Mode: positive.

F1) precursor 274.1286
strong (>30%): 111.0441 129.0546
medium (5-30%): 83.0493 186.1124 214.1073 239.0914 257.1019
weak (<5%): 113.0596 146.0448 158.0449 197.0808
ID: Ion formula C12H20NO6+; adduct and structure open. It comes off at 438 s.
Fragment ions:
- 83.0493 C5H7O+
- 111.0441 C6H7O2+
- 129.0546 C6H9O3+
- 158.0449 C6H8NO4+
- 186.1124 C9H16NO3+ (loss of C3H4O3)
- 214.1073 C10H16NO4+ (loss of C2H4O2)
- 239.0914 C12H15O5+ (loss of H2O + NH3)
- 257.1019 C12H17O6+ (loss of NH3)

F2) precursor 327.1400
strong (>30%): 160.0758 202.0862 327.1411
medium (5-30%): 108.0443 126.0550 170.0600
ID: Unassigned. It comes off at 439 s.

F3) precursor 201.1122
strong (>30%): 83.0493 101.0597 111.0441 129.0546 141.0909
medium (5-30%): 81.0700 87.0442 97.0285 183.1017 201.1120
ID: Ion formula C10H17O4+; adduct and structure open. It comes off at 439 s.
Fragment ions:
- 81.0700 C6H9+
- 83.0493 C5H7O+
- 87.0442 C4H7O2+
- 97.0285 C5H5O2+
- 101.0597 C5H9O2+
- 111.0441 C6H7O2+ (loss of C4H10O2)
- 129.0546 C6H9O3+ (loss of C4H8O)
- 141.0909 C8H13O2+ (loss of C2H4O2)
- 183.1017 C10H15O3+ (loss of H2O)
- 201.1120 precursor

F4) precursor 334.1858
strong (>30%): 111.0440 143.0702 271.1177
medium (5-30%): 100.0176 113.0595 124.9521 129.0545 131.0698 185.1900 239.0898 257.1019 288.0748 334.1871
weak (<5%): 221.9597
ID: Ion C15H28NO7+, likely [M+NH4]+ of C15H24O7; structure open. It comes off at 440 s.
Fragment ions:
- 111.0440 C6H7O2+
- 113.0595 C6H9O2+
- 129.0545 C6H9O3+
- 131.0698 C6H11O3+
- 143.0702 C7H11O3+
- 185.1900 C12H25O+
- 257.1019 C12H17O6+ (loss of C3H11NO)
- 271.1177 C13H19O6+ (loss of C2H9NO)
- 334.1871 precursor

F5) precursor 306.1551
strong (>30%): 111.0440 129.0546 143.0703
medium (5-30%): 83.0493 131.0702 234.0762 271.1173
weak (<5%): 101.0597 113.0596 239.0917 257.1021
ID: Ion C13H24NO7+, likely [M+NH4]+ of C13H20O7; structure open. It comes off at 440 s.
Fragment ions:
- 83.0493 C5H7O+
- 111.0440 C6H7O2+
- 129.0546 C6H9O3+
- 131.0702 C6H11O3+
- 143.0703 C7H11O3+
- 257.1021 C12H17O6+ (loss of CH7NO)
- 271.1173 C13H19O6+ (loss of H2O + NH3)

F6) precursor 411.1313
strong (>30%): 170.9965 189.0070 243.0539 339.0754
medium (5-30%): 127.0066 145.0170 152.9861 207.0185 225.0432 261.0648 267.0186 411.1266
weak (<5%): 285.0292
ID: Not annotated. It comes off at 433 s.

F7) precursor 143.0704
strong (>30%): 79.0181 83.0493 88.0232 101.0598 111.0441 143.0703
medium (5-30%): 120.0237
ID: Ion formula C7H11O3+; adduct and structure open. It comes off at 441 s.
Fragment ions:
- 79.0181 C5H3O+ (loss of C2H8O2)
- 83.0493 C5H7O+ (loss of C2H4O2)
- 101.0598 C5H9O2+ (loss of C2H2O)
- 111.0441 C6H7O2+ (loss of CH4O)
- 143.0703 precursor
Structure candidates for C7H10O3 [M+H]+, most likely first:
- 0.13 4,4-dimethoxycyclopent-2-en-1-one, COC1(OC)C=CC(=O)C1
- 0.11 3,4-dimethoxycyclopent-2-en-1-one, COC1=CC(=O)CC1OC
- 0.03 3,5-dimethoxycyclopent-2-en-1-one, COC1=CC(=O)C(OC)C1
- 0.73 none of these

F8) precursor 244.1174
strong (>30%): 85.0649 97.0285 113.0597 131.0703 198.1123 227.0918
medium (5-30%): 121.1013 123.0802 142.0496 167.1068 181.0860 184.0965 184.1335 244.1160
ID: Ion formula C11H18NO5+; adduct and structure open. It comes off at 440 s.
Fragment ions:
- 85.0649 C5H9O+
- 97.0285 C5H5O2+
- 113.0597 C6H9O2+
- 121.1013 C9H13+
- 123.0802 C8H11O+
- 131.0703 C6H11O3+
- 167.1068 C10H15O2+ (loss of CH3NO3)
- 181.0860 C10H13O3+ (loss of CH5NO2)
- 184.0965 C9H14NO3+ (loss of C2H4O2)
- 198.1123 C10H16NO3+ (loss of CH2O2)
- 227.0918 C11H15O5+ (loss of NH3)
- 244.1160 precursor

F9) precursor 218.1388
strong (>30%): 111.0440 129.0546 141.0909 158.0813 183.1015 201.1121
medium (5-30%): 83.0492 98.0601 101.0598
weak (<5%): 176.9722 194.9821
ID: Ion formula C10H20NO4+; adduct and structure open. It comes off at 441 s.
Fragment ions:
- 83.0492 C5H7O+
- 101.0598 C5H9O2+
- 111.0440 C6H7O2+
- 129.0546 C6H9O3+ (loss of C4H11NO)
- 141.0909 C8H13O2+ (loss of C2H7NO2)
- 158.0813 C7H12NO3+ (loss of C3H8O)
- 183.1015 C10H15O3+ (loss of H2O + NH3)
- 201.1121 C10H17O4+ (loss of NH3)

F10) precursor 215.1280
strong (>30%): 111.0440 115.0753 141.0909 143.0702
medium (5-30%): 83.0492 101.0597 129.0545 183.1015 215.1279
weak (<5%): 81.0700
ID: Ion formula C11H19O4+; adduct and structure open. It comes off at 439 s.
Fragment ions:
- 81.0700 C6H9+
- 83.0492 C5H7O+
- 101.0597 C5H9O2+
- 111.0440 C6H7O2+
- 115.0753 C6H11O2+
- 129.0545 C6H9O3+ (loss of C5H10O)
- 141.0909 C8H13O2+ (loss of C3H6O2)
- 143.0702 C7H11O3+ (loss of C4H8O)
- 183.1015 C10H15O3+ (loss of CH4O)
- 215.1279 precursor

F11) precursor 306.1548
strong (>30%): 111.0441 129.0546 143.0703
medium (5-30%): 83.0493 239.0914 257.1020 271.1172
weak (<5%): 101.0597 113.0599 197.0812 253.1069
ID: Ion C13H24NO7+, likely [M+NH4]+ of C13H20O7; structure open. It comes off at 434 s.
Fragment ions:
- 83.0493 C5H7O+
- 101.0597 C5H9O2+
- 111.0441 C6H7O2+
- 129.0546 C6H9O3+
- 143.0703 C7H11O3+
- 239.0914 C12H15O5+ (loss of CH9NO2)
- 253.1069 C13H17O5+ (loss of 2 H2O + NH3)
- 257.1020 C12H17O6+ (loss of CH7NO)
- 271.1172 C13H19O6+ (loss of H2O + NH3)

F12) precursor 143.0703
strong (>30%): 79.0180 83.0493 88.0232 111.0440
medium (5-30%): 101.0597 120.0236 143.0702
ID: Ion formula C7H11O3+; adduct and structure open. It comes off at 434 s.
Fragment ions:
- 79.0180 C5H3O+ (loss of C2H8O2)
- 83.0493 C5H7O+ (loss of C2H4O2)
- 101.0597 C5H9O2+ (loss of C2H2O)
- 111.0440 C6H7O2+ (loss of CH4O)
- 143.0702 precursor
Structure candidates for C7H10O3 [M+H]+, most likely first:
- 0.13 4,4-dimethoxycyclopent-2-en-1-one, COC1(OC)C=CC(=O)C1
- 0.11 3,4-dimethoxycyclopent-2-en-1-one, COC1=CC(=O)CC1OC
- 0.03 3,5-dimethoxycyclopent-2-en-1-one, COC1=CC(=O)C(OC)C1
- 0.73 none of these

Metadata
Species: Serratia plymuthica
Mass spectrometer: Q-Exactive
Preparation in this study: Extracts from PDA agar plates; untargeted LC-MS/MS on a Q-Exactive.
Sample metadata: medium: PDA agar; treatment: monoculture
Data set: Fusarium - Serratia Interaction
